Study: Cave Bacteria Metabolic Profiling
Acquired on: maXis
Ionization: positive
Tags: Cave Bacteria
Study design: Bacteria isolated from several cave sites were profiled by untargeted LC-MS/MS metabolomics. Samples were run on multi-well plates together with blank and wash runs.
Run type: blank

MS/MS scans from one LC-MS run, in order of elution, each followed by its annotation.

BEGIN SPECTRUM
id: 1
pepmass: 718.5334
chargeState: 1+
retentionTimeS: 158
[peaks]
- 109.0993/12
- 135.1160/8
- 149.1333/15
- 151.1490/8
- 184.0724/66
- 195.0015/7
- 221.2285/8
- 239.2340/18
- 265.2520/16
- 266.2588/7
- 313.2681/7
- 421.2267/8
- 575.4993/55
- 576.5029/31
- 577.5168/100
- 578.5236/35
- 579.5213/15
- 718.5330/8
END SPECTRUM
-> Composition C39H77NO8P+; not identified further. Likely class: Glycerophospholipids.
Peak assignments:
135.1160 = C10H15+
149.1333 = C11H17+
151.1490 = C11H19+
184.0724 = C5H15NO4P+
221.2285 = C16H29+
265.2520 = C18H33O+
576.5029 = C36H66NO4+
577.5168 = C37H69O4+
578.5236 = C33H73NO4P+
718.5330 = C39H77NO8P+ precursor

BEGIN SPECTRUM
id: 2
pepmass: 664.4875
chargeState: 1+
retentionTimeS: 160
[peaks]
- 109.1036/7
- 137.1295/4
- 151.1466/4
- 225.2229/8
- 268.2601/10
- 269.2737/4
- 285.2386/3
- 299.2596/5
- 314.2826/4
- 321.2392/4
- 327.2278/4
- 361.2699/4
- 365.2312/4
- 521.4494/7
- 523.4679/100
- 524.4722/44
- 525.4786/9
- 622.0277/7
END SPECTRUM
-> Lipid: PE 30:0 (C35H70NO8P, [M+H]+). Only the total of carbons and double bonds is known.
Peak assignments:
225.2229 = C15H29O+
299.2596 = C18H35O3+

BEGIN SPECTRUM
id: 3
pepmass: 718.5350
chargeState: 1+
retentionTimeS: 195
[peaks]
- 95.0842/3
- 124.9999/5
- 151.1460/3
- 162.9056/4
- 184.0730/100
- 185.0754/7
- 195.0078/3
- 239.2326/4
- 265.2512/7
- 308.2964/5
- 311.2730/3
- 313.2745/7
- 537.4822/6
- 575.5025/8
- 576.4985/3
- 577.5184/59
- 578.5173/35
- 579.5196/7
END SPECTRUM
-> Composition C39H77NO8P+; not identified further. Likely class: Glycerophospholipids.
Peak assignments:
124.9999 = C2H6O4P+
184.0730 = C5H15NO4P+
265.2512 = C18H33O+
308.2964 = C20H38NO+
313.2745 = C19H37O3+
575.5025 = C37H67O4+
577.5184 = C37H69O4+
578.5173 = C36H68NO4+

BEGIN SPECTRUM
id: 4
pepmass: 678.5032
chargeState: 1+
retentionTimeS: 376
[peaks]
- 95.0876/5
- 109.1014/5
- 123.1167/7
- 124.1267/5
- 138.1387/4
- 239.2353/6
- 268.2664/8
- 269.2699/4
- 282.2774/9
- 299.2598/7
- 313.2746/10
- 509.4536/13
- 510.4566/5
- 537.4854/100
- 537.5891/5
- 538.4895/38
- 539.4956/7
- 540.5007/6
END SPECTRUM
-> [M+H]+ of PE 31:0, C36H72NO8P (rule-based lipid annotation).
Peak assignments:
109.1014 = C8H13+
123.1167 = C9H15+
239.2353 = C16H31O+
268.2664 = C17H34NO+
282.2774 = C18H36NO+
299.2598 = C18H35O3+
313.2746 = C19H37O3+
537.4854 = C34H65O4+
540.5007 = C33H66NO4+

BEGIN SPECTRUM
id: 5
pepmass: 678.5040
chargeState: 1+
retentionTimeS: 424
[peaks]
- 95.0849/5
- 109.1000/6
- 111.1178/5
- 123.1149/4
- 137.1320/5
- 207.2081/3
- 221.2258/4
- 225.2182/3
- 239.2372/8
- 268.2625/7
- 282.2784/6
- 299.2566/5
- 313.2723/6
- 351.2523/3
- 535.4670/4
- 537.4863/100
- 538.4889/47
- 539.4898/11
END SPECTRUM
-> PE 31:0, C36H72NO8P, [M+H]+; phosphatidylethanolamine by its class-specific fragments. Sum composition; the individual chains are not resolved.
Peak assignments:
95.0849 = C7H11+
109.1000 = C8H13+
111.1178 = C8H15+
137.1320 = C10H17+
239.2372 = C16H31O+
268.2625 = C17H34NO+
282.2784 = C18H36NO+
299.2566 = C18H35O3+
313.2723 = C19H37O3+
537.4863 = C34H65O4+

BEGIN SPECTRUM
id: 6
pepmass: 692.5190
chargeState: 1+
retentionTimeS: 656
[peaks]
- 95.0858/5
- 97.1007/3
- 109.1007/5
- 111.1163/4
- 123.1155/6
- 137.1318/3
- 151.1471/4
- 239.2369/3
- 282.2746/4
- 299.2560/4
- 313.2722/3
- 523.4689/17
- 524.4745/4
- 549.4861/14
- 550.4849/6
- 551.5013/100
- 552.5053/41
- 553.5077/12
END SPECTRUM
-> phosphatidylethanolamine; PE 32:0; C37H74NO8P; [M+H]+.
Peak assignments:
95.0858 = C7H11+
109.1007 = C8H13+
123.1155 = C9H15+
299.2560 = C18H35O3+
550.4849 = C34H64NO4+
551.5013 = C35H67O4+

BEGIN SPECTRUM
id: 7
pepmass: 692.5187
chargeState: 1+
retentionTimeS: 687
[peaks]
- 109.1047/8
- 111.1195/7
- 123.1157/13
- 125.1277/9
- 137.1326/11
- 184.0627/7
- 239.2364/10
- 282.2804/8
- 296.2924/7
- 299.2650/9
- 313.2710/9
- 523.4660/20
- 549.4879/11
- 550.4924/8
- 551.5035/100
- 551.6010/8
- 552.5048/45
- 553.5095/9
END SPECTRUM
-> phosphatidylethanolamine; PE 32:0; C37H74NO8P; [M+H]+.
Peak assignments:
123.1157 = C9H15+
137.1326 = C10H17+
184.0627 = C8H10NO4+
239.2364 = C16H31O+
282.2804 = C18H36NO+
296.2924 = C19H38NO+
313.2710 = C19H37O3+
549.4879 = C35H65O4+
550.4924 = C31H69NO4P+
551.5035 = C35H67O4+
